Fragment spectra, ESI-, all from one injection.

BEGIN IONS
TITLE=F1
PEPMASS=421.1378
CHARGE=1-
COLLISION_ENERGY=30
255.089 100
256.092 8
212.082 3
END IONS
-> Ion formula C18H21N4O8-; adduct and structure open. Class: Pteridines and derivatives. Retention time: 453 s.

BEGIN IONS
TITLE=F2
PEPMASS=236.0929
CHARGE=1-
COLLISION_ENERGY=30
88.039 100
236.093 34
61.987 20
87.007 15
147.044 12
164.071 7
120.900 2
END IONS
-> Ion formula C12H14NO4-; adduct and structure open. Class: Carboxylic acids and derivatives. Retention time: 405 s.
Peak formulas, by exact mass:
  236.093: precursor
  164.071: C9H10NO2-
  147.044: C9H7O2-
  88.039: C3H6NO2-
  87.007: C3H3O3-

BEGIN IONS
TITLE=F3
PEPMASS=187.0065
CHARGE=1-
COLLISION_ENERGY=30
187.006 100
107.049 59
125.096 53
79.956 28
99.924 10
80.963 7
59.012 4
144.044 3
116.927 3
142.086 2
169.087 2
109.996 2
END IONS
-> C7H7O4S-; most likely C7H8O4S as [M-H]-. No structure assigned. Class: Organic sulfuric acids and derivatives. Retention time: 470 s.
Peak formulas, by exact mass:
  187.006: precursor
  107.049: C7H7O-
  80.963: HO3S-
  59.012: C2H3O2-
Chance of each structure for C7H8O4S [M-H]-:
  o-cresol sulfate, Cc1ccccc1OS(=O)(=O)O 0.10
  p-Cresol sulfate, Cc1ccc(OS(=O)(=O)O)cc1 0.09
  (3-methylphenyl) hydrogen sulfate, Cc1cccc(OS(=O)(=O)O)c1 0.04
  other 0.77

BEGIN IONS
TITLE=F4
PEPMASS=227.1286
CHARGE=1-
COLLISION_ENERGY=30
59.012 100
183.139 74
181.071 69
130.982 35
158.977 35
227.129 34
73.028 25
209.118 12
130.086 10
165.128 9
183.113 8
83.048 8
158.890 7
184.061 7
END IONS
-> C12H19O4-; most likely C12H20O4 as [M-H]-. No structure assigned. Retention time: 529 s.
Peak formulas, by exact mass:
  227.129: precursor
  209.118: C12H17O3-
  183.139: C11H19O2-
  165.128: C11H17O-
  83.048: C5H7O-
  73.028: C3H5O2-
  59.012: C2H3O2-

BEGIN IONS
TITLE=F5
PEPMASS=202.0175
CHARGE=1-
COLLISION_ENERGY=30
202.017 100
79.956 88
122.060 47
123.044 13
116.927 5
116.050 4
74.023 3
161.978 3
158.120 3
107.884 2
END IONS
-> C7H8NO4S-; most likely C7H9NO4S as [M-H]-. No structure assigned. Retention time: 413 s.
Peak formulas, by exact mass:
  202.017: precursor
  123.044: C7H7O2-
  122.060: C7H8NO-
Chance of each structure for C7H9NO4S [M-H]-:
  NCc1cccc(OS(=O)(=O)O)c1 (in silico) 0.07
  2-amino-p-cresol sulfate, Cc1ccc(OS(=O)(=O)O)cc1N 0.04
  other 0.89

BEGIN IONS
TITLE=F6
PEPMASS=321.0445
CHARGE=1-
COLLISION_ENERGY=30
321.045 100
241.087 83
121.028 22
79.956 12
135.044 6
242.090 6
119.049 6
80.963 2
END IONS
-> C15H13O6S-; most likely C15H14O6S as [M-H]-. No structure assigned. Class: Isoflavonoids. Retention time: 544 s.
Peak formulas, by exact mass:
  241.087: C15H13O3-
  135.044: C8H7O2-
  121.028: C7H5O2-
  119.049: C8H7O-
Chance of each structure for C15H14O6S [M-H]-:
  O=S(=O)(O)Oc1ccc(C2COc3cc(O)ccc3C2)cc1 0.50
  O=S(=O)(O)Oc1ccc2c(c1)OCC(c1ccc(O)cc1)C2 (in silico) 0.03
  other 0.47

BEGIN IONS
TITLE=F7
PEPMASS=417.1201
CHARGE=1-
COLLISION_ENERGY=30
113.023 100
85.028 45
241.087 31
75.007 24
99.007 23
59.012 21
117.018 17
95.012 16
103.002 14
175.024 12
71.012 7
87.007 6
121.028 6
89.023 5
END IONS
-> C21H21O9-; most likely C21H22O9 as [M-H]-. No structure assigned. Retention time: 470 s.
Peak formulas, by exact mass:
  241.087: C15H13O3-
  175.024: C6H7O6-
  121.028: C7H5O2-
  117.018: C4H5O4-
  113.023: C5H5O3-
  103.002: C3H3O4-
  99.007: C4H3O3-
  95.012: C5H3O2-
  89.023: C3H5O3-
  87.007: C3H3O3-
  85.028: C4H5O2-
  75.007: C2H3O3-
  71.012: C3H3O2-
  59.012: C2H3O2-
Chance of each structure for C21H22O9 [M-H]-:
  Equol 4'-O-glucuronide, O=C(O)C1OC(Oc2ccc(C3COc4cc(O)ccc4C3)cc2)C(O)C(O)C1O 0.15
  Equol 7-O-glucuronide, O=C(O)C1OC(Oc2ccc3c(c2)OCC(c2ccc(O)cc2)C3)C(O)C(O)C1O 0.13
  other 0.72

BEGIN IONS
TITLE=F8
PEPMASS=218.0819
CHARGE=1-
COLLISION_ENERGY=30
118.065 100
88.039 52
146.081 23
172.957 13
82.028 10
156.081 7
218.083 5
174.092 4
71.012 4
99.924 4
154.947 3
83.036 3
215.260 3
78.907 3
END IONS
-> C12H12NO3-; most likely C12H13NO3 as [M-H]-. No structure assigned. Retention time: 406 s.
Peak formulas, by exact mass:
  174.092: C11H12NO-
  156.081: C11H10N-
  118.065: C8H8N-
  88.039: C3H6NO2-
  82.028: C4H4NO-

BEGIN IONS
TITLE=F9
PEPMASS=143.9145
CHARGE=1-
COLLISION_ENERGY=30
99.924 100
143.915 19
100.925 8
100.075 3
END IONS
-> Not annotated. Retention time: 400 s.

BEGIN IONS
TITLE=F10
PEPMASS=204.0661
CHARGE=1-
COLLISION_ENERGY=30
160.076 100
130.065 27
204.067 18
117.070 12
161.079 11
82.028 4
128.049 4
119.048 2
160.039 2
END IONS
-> C11H10NO3-; most likely C11H11NO3 as [M-H]-. No structure assigned. Retention time: 445 s.
Peak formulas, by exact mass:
  204.067: precursor
  160.076: C10H10NO-
  130.065: C9H8N-
  117.070: C9H9-
Chance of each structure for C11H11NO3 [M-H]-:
  N-Cinnamoylglycine, O=C(O)CNC(=O)C=Cc1ccccc1 0.48
  other 0.52

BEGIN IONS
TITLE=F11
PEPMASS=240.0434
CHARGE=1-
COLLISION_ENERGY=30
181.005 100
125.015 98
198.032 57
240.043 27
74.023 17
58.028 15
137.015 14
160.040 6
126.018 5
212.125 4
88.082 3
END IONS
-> C11H11ClNO3-; most likely C11H12ClNO3 as [M-H]-. No structure assigned. Class: Carboxylic acids and derivatives. Retention time: 432 s.
Peak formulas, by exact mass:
  240.043: precursor
  198.032: C9H9ClNO2-
  181.005: C9H6ClO2-
  160.040: C9H6NO2-
  137.015: C8H6Cl-
  125.015: C7H6Cl-
  74.023: C2H4NO2-
  58.028: C2H4NO-
Chance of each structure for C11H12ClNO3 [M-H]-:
  N-acetyl-4-chlorophenylalanine, CC(=O)NC(Cc1ccc(Cl)cc1)C(=O)O 0.17
  2-acetamido-3-(2-chlorophenyl)propanoic acid, CC(=O)NC(Cc1ccccc1Cl)C(=O)O 0.14
  2-acetamido-3-(3-chlorophenyl)propanoic acid, CC(=O)NC(Cc1cccc(Cl)c1)C(=O)O 0.04
  other 0.65

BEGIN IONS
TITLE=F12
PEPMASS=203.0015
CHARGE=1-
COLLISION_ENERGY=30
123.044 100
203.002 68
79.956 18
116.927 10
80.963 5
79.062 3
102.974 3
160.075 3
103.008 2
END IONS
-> C7H7O5S-; most likely C7H8O5S as [M-H]-. No structure assigned. Class: Organic sulfuric acids and derivatives. Retention time: 458 s.
Peak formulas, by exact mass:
  203.002: precursor
  123.044: C7H7O2-
  80.963: HO3S-

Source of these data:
Sample origin: Mus musculus
Mass spectrometer: Thermo Q Exactive Orbitrap
Study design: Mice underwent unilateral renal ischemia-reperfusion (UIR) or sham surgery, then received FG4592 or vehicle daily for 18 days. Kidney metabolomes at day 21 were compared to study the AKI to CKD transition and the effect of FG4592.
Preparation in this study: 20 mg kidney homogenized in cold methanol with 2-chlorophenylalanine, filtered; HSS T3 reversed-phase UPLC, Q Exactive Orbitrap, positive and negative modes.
Strain: C57BL/6
Time: day 21 after surgery
Method: negative mode
Treatment: sham surgery
Material: kidney
Data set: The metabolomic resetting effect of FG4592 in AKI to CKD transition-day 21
